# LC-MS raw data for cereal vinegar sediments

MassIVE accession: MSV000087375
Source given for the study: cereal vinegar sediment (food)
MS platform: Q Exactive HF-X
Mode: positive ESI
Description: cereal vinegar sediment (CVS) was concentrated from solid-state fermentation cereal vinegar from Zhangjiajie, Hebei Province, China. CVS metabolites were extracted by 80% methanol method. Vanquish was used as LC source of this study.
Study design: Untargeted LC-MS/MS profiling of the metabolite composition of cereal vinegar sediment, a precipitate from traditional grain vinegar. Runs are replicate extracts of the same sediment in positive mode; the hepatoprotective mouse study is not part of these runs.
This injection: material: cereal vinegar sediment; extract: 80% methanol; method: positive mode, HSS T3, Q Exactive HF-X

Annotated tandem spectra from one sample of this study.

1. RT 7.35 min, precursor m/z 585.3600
50-100% at m/z 215.1399 [C10H19N2O3+].
15-50% at m/z 70.0659 [C4H8N+] 72.0816 [C4H10N+] 86.0973 [C5H12N+] 155.0821 [C7H11N2O2+] 185.1654 [C10H21N2O+] 272.1615 [C12H22N3O4+].
0-15% at m/z 81.0341 84.0450 102.0552 110.0717 [C5H8N3+] 115.0868 116.0711 [C5H10NO2+] 127.0871 [C6H11N2O+] 169.1337 [C9H17N2O+] 213.1253 [C10H17N2O3+] 213.1603 [C11H21N2O2+] 217.1335 227.1031 [C10H15N2O4+] 244.1296 [C10H18N3O4+] 256.1292 327.2033 341.1832 [C15H25N4O5+] 355.1973 373.2102 [C16H29N4O6+].
-> Likely formula C27H48N6O8 ([M+H]+, ion C27H49N6O8+). Likely class: Polypeptides.

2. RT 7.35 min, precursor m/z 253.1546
50-100% at m/z 236.1289 [C13H18NO3+ (NH3 lost)].
15-50% at m/z 154.0867 [C8H12NO2+ (C5H9NO lost)] 180.0660 [C9H10NO3+ (C4H11N lost)].
0-15% at m/z 70.0660 [C4H8N+] 235.1082 253.1559 [C13H21N2O3+ (precursor)].
-> Tentative composition C13H21N2O3+.

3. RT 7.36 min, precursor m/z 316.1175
50-100% at m/z 70.0659 [C4H8N+] 72.0816 [C4H10N+] 81.0343 [C5H5O+] 96.0452 [C5H6NO+].
15-50% at m/z 86.0972 [C5H12N+] 97.0483 102.0923 [C5H12NO+] 147.1001 158.1183 193.1064 270.1336 298.1100.
0-15% at m/z 84.0451 [C4H6NO+] 84.0814 [C5H10N+] 97.0289 [C5H5O2+] 110.0717 111.0445 [C6H7O2+] 114.0919 [C6H12NO+] 116.0707 [C5H10NO2+] 120.0813 [C8H10N+] 130.0867 [C6H12NO2+] 132.1023 146.0969 [C10H12N+] 157.1339 168.0665 [C8H10NO3+] 174.0921 [C11H12NO+] 177.0794 [C10H11NO2+•] 178.0868 [C10H12NO2+] 180.0664 [C9H10NO3+] 180.1028 [C10H14NO2+] 183.1501 192.1029 [C11H14NO2+] 254.1185 [C16H16NO2+ (CH2O3 lost)] 270.0771 [C15H12NO4+ (C2H6O lost)] 298.1479 299.1027.
-> Tentative composition C17H18NO5+.
